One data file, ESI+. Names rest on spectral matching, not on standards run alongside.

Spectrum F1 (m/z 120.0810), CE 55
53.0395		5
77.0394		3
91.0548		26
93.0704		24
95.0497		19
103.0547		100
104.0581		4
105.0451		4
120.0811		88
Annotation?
Ion formula C8H10N+; adduct and structure open. Possibly formed in the source. Elutes at 9.7 min.
Peak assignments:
- 120.0811: precursor
- 103.0547: C8H7+
- 93.0704: C7H9+
- 91.0548: C7H7+
- 53.0395: C4H5+

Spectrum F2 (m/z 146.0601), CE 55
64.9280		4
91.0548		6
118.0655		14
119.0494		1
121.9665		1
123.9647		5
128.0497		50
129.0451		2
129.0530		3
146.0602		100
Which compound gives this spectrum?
Ion formula C9H8NO+; adduct and structure open. Possibly formed in the source. Elutes at 9.7 min.
Peak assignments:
- 146.0602: precursor
- 128.0497: C9H6N+
- 118.0655: C8H8N+
- 91.0548: C7H7+

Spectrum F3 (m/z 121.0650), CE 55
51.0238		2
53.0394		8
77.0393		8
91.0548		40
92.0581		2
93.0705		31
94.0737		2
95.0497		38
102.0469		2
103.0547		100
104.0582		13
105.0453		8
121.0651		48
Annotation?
Ion formula C8H9O+; adduct and structure open. Possibly formed in the source. Elutes at 9.7 min.
Peak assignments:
- 121.0651: precursor
- 103.0547: C8H7+
- 95.0497: C6H7O+
- 93.0705: C7H9+
- 91.0548: C7H7+
- 77.0393: C6H5+
- 53.0394: C4H5+

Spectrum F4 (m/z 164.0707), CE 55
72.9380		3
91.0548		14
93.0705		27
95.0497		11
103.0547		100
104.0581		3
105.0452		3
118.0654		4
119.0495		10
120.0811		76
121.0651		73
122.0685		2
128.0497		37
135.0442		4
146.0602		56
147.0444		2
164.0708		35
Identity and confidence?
Ion formula C9H10NO2+; adduct and structure open. Elutes at 9.7 min.
Peak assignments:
- 164.0708: precursor
- 146.0602: C9H8NO+
- 128.0497: C9H6N+
- 121.0651: C8H9O+
- 120.0811: C8H10N+
- 119.0495: C8H7O+
- 118.0654: C8H8N+
- 103.0547: C8H7+
- 95.0497: C6H7O+
- 93.0705: C7H9+
- 91.0548: C7H7+
Structure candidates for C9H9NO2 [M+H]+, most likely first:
- 4-phenyl-1,3-oxazolidin-2-one, O=C1NC(c2ccccc2)CO1, p=49%
- 2-isocyanato-2-phenylethanol, O=C=NC(CO)c1ccccc1, p=4%
- 5-phenyl-1,3-oxazolidin-2-one, O=C1NCC(c2ccccc2)O1, p=3%
- something else, p=44%

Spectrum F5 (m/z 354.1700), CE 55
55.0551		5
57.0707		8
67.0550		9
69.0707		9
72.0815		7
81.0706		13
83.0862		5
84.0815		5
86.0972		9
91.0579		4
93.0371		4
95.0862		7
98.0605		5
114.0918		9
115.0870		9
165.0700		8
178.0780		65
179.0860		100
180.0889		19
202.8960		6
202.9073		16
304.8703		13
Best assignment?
Ion formula C21H24NO4+; adduct and structure open. Elutes at 9.7 min.
Peak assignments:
- 179.0860: C14H11+
- 178.0780: C14H10+•
- 165.0700: C13H9+
- 114.0918: C6H12NO+
- 98.0605: C5H8NO+
- 95.0862: C7H11+
- 86.0972: C5H12N+
- 84.0815: C5H10N+
- 83.0862: C6H11+
- 81.0706: C6H9+
- 72.0815: C4H10N+
- 69.0707: C5H9+
- 67.0550: C5H7+
- 57.0707: C4H9+
- 55.0551: C4H7+

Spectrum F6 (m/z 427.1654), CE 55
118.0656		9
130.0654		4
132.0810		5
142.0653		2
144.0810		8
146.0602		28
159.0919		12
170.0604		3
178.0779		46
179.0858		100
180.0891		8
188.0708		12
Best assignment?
C26H22N2O4, [M+H]+, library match (level 2). SMILES O=C(NC(Cc1c[nH]c2ccccc12)C(=O)O)OCC1c2ccccc2-c2ccccc21 Regioisomers cannot be ruled out by MS2. Elutes at 9.7 min.
Peak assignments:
- 188.0708: C11H10NO2+ (piece *C(Cc1c[nH]c2ccccc12)C(=O)O)
- 179.0858: C14H11+ (piece *CC1c2ccccc2-c2ccccc21)
- 178.0779: C14H10+•
- 170.0604: C11H8NO+
- 159.0919: C10H11N2+ tryptophan immonium
- 146.0602: C9H8NO+
- 144.0810: C10H10N+
- 142.0653: C10H8N+
- 132.0810: C9H10N+ (piece *Cc1c[nH]c2ccccc12)
- 130.0654: C9H8N+ indolylmethyl (quinolinium)
- 118.0656: C8H8N+ (piece *c1c[nH]c2ccccc12)

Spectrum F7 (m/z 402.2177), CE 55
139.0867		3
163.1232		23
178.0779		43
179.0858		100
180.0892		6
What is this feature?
Best ion formula, uncertain: C25H28N3O2+. Elutes at 9.8 min.
Peak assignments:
- 179.0858: C14H11+
- 178.0779: C14H10+•
- 163.1232: C10H15N2+

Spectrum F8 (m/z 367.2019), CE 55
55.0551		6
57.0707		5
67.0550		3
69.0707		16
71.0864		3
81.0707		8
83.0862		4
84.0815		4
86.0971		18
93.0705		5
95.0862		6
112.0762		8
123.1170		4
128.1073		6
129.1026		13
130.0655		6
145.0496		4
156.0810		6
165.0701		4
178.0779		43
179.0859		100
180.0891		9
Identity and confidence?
Ion C22H27N2O3+, likely [M+H]+ of C22H26N2O3; structure open. Elutes at 9.8 min.
Peak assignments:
- 179.0859: C14H11+
- 178.0779: C14H10+•
- 165.0701: C13H9+
- 156.0810: C11H10N+
- 130.0655: C9H8N+
- 129.1026: C6H13N2O+
- 128.1073: C7H14NO+
- 112.0762: C6H10NO+
- 95.0862: C7H11+
- 93.0705: C7H9+
- 86.0971: C5H12N+
- 84.0815: C5H10N+
- 83.0862: C6H11+
- 81.0707: C6H9+
- 69.0707: C5H9+
- 57.0707: C4H9+
- 55.0551: C4H7+
Structure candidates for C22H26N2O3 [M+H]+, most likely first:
- CC(=O)NCCCCCNC(=O)OCC1c2ccccc2-c2ccccc21 (in silico), p=22%
- something else, p=78%

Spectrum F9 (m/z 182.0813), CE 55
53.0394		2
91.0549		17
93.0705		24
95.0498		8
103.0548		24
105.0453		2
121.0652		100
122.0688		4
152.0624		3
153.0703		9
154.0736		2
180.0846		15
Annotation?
Ion formula C9H12NO3+; adduct and structure open. Elutes at 9.8 min.
Peak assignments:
- 121.0652: C8H9O+
- 103.0548: C8H7+
- 95.0498: C6H7O+
- 93.0705: C7H9+
- 91.0549: C7H7+

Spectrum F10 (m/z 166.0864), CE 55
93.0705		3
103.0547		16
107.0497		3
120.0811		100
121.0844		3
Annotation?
Level 2: Phenylalanine | C9H11NO2 | [M+H]+ | NC(Cc1ccccc1)C(=O)O Regioisomers cannot be ruled out by MS2. Elutes at 9.8 min.
Peak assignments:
- 120.0811: C8H10N+
- 107.0497: C7H7O+
- 103.0547: C8H7+
- 93.0705: C7H9+

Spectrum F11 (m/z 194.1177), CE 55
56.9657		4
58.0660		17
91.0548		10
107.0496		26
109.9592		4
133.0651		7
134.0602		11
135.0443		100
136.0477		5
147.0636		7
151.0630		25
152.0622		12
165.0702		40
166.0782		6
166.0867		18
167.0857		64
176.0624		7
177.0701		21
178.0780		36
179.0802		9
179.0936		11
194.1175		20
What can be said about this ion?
Ion formula C11H16NO2+; adduct and structure open. Elutes at 9.8 min.
Peak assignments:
- 194.1175: precursor
- 166.0867: C9H12NO2+
- 151.0630: C8H9NO2+•
- 135.0443: C8H7O2+
- 134.0602: C8H8NO+
- 133.0651: C9H9O+
- 107.0496: C7H7O+
- 91.0548: C7H7+
- 58.0660: C3H8N+

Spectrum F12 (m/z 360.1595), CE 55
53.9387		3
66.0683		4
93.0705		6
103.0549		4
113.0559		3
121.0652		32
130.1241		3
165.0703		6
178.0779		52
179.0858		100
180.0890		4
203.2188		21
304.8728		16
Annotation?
Ion formula C23H22NO3+; adduct and structure open. Elutes at 9.8 min.
Peak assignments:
- 179.0858: C14H11+
- 178.0779: C14H10+•
- 165.0703: C13H9+
- 121.0652: C8H9O+
- 103.0549: C8H7+
- 93.0705: C7H9+

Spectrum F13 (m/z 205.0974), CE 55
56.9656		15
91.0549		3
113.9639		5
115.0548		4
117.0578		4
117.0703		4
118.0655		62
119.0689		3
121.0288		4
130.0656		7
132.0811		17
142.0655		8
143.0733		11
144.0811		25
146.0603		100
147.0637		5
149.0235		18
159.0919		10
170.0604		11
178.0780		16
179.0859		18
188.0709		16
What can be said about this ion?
[M+H]+ of C11H12N2O2. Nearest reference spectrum Tryptophan, C(=O)(O)C(N)Cc1c[nH]c2ccccc12; the fit is partial, so an isomer is as likely. Elutes at 9.8 min.
Peak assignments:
- 188.0709: C11H10NO2+
- 170.0604: C11H8NO+
- 159.0919: C10H11N2+
- 146.0603: C9H8NO+
- 144.0811: C10H10N+
- 143.0733: C10H9N+•
- 142.0655: C10H8N+
- 132.0811: C9H10N+
- 130.0656: C9H8N+
- 118.0655: C8H8N+
- 117.0703: C9H9+
- 115.0548: C9H7+
- 91.0549: C7H7+

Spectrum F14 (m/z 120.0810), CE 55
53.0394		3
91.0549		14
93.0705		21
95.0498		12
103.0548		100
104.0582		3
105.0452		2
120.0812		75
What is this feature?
Ion formula C8H10N+; adduct and structure open. Possibly formed in the source. Elutes at 9.8 min.
Peak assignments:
- 120.0812: precursor
- 103.0548: C8H7+
- 93.0705: C7H9+
- 91.0549: C7H7+

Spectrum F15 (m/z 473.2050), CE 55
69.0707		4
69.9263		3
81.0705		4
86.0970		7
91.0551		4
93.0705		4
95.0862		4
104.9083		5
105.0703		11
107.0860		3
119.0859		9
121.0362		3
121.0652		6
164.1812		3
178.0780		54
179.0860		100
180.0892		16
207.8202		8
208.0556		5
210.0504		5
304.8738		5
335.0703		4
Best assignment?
Ion C26H30N2NaO5+, likely [M+Na]+ of C26H30N2O5; structure open. Elutes at 9.9 min.
Peak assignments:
- 179.0860: C14H11+
- 178.0780: C14H10+•
- 121.0652: C8H9O+
- 119.0859: C9H11+
- 105.0703: C8H9+
- 95.0862: C7H11+
- 93.0705: C7H9+
- 91.0551: C7H7+
- 86.0970: C5H12N+
- 81.0705: C6H9+
Structure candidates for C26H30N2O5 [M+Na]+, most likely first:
- CCC(C)C(NC(=O)OCC1c2ccccc2-c2ccccc21)C(=O)N1CCCC1C(=O)O, p=5%
- CC(C)CC(NC(=O)C1CCCN1C(=O)OCC1c2ccccc2-c2ccccc21)C(=O)O, p=5%
- CC(C)CC(NC(=O)OCC1c2ccccc2-c2ccccc21)C(=O)N1CCCC1C(=O)O, p=5%
- CC(C)(C)N(CC(=O)O)C(=O)C1(NC(=O)OCC2c3ccccc3-c3ccccc32)CCC1, p=4%
- something else, p=81%

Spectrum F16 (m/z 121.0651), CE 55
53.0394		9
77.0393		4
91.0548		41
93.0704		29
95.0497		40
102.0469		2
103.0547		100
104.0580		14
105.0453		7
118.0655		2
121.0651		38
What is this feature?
Ion formula C8H9O+; adduct and structure open. Possibly formed in the source. Elutes at 9.9 min.
Peak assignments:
- 121.0651: precursor
- 103.0547: C8H7+
- 95.0497: C6H7O+
- 93.0704: C7H9+
- 91.0548: C7H7+
- 77.0393: C6H5+
- 53.0394: C4H5+

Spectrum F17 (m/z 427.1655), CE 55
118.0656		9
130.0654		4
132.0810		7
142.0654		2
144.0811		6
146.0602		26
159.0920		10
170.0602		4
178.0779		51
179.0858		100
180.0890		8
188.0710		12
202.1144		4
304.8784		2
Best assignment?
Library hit: c12ccccc1-c1ccccc1C2COC(=O)NC(Cc1c[nH]c2ccccc12)C(=O)O; C26H22N2O4; [M+H]+. Stereochemistry is not determined. Elutes at 9.9 min.
Peak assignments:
- 188.0710: C11H10NO2+ (piece *C(Cc1c[nH]c2ccccc12)C(=O)O)
- 179.0858: C14H11+ (piece *CC1c2ccccc2-c2ccccc21)
- 178.0779: C14H10+•
- 170.0602: C11H8NO+
- 159.0920: C10H11N2+ tryptophan immonium
- 146.0602: C9H8NO+
- 144.0811: C10H10N+
- 142.0654: C10H8N+
- 132.0810: C9H10N+ (piece *Cc1c[nH]c2ccccc12)
- 130.0654: C9H8N+ indolylmethyl (quinolinium)
- 118.0656: C8H8N+ (piece *c1c[nH]c2ccccc12)

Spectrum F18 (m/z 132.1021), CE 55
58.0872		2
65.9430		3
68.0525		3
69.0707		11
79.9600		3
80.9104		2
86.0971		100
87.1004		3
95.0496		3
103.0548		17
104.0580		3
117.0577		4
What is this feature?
Ion C6H14NO2+, likely [M+H]+ of C6H13NO2; structure open. Elutes at 9.9 min.
Peak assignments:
- 86.0971: C5H12N+
- 69.0707: C5H9+
Structure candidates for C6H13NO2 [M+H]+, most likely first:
- Isoleucine, CCC(C)C(N)C(=O)O, p=41%
- Leucine, CC(C)CC(N)C(=O)O, p=5%
- something else, p=54%

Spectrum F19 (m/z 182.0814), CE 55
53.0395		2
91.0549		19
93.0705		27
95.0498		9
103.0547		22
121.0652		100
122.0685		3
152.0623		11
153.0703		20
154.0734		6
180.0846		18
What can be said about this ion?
Ion formula C9H12NO3+; adduct and structure open. Elutes at 9.9 min.
Peak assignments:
- 121.0652: C8H9O+
- 103.0547: C8H7+
- 95.0498: C6H7O+
- 93.0705: C7H9+
- 91.0549: C7H7+

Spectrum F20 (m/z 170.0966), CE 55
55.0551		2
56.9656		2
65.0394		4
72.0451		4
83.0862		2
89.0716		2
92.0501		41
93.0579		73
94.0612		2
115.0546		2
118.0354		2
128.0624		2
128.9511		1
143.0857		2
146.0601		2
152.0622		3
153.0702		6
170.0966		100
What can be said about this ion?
Ion formula C12H12N+; adduct and structure open. Elutes at 10.0 min.
Peak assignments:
- 170.0966: precursor
- 153.0702: C12H9+
- 93.0579: C6H7N+•
- 92.0501: C6H6N+
- 65.0394: C5H5+

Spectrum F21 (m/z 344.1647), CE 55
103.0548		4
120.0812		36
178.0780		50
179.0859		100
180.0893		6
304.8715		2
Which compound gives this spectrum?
Ion formula C23H22NO2+; adduct and structure open. Elutes at 10.0 min.
Peak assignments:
- 179.0859: C14H11+
- 178.0780: C14H10+•
- 120.0812: C8H10N+

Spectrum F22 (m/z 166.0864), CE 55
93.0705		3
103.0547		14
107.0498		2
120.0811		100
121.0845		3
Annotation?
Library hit: Phenylalanine; C9H11NO2; [M+H]+; NC(Cc1ccccc1)C(=O)O. Isomers are not excluded. Elutes at 10.0 min.
Peak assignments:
- 120.0811: C8H10N+
- 107.0498: C7H7O+
- 103.0547: C8H7+
- 93.0705: C7H9+

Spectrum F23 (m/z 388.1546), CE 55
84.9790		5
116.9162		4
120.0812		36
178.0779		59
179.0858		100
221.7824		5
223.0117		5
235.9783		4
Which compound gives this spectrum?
Ion C24H22NO4+, likely [M+H]+ of C24H21NO4; structure open. Elutes at 10.0 min.
Peak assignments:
- 179.0858: C14H11+
- 178.0779: C14H10+•
- 120.0812: C8H10N+
Structure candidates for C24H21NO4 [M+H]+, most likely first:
- Fmoc-phenylalanine, O=C(NC(Cc1ccccc1)C(=O)O)OCC1c2ccccc2-c2ccccc21, p=50%
- CN(C(=O)OCC1c2ccccc2-c2ccccc21)C(C(=O)O)c1ccccc1, p=5%
- O=C(NCC(C(=O)O)c1ccccc1)OCC1c2ccccc2-c2ccccc21, p=5%
- something else, p=40%

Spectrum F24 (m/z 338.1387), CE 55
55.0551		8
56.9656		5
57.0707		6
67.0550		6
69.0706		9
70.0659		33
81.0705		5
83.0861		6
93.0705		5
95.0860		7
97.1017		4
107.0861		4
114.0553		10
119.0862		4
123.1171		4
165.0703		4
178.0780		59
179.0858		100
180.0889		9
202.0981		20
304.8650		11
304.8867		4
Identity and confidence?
Ion formula C20H20NO4+; adduct and structure open. Likely class: Fluorenes. Elutes at 10.0 min.
Peak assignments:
- 179.0858: C14H11+
- 178.0780: C14H10+•
- 114.0553: C5H8NO2+
- 107.0861: C8H11+
- 97.1017: C7H13+
- 95.0860: C7H11+
- 93.0705: C7H9+
- 83.0861: C6H11+
- 81.0705: C6H9+
- 70.0659: C4H8N+
- 69.0706: C5H9+
- 67.0550: C5H7+
- 57.0707: C4H9+
- 55.0551: C4H7+

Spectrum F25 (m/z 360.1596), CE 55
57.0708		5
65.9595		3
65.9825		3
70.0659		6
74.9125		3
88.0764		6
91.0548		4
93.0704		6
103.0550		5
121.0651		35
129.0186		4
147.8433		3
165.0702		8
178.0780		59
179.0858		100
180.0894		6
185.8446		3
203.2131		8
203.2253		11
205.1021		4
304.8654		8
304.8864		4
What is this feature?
Ion formula C23H22NO3+; adduct and structure open. Elutes at 10.0 min.
Peak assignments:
- 205.1021: C16H13+
- 179.0858: C14H11+
- 178.0780: C14H10+•
- 165.0702: C13H9+
- 121.0651: C8H9O+
- 103.0550: C8H7+
- 93.0704: C7H9+
- 91.0548: C7H7+
- 88.0764: C4H10NO+
- 70.0659: C4H8N+
- 57.0708: C4H9+

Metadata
Sample origin: Bacteroides thetaiotaomicron
Mass spectrometer: Thermo Q-Exactive HF
Treatment: 13C-labelled inulin tracer
Time: 24 h
Strain: ATCC 29148
Material: microbial cells
Method: Fmoc-derivatization-LC-HRMS
Data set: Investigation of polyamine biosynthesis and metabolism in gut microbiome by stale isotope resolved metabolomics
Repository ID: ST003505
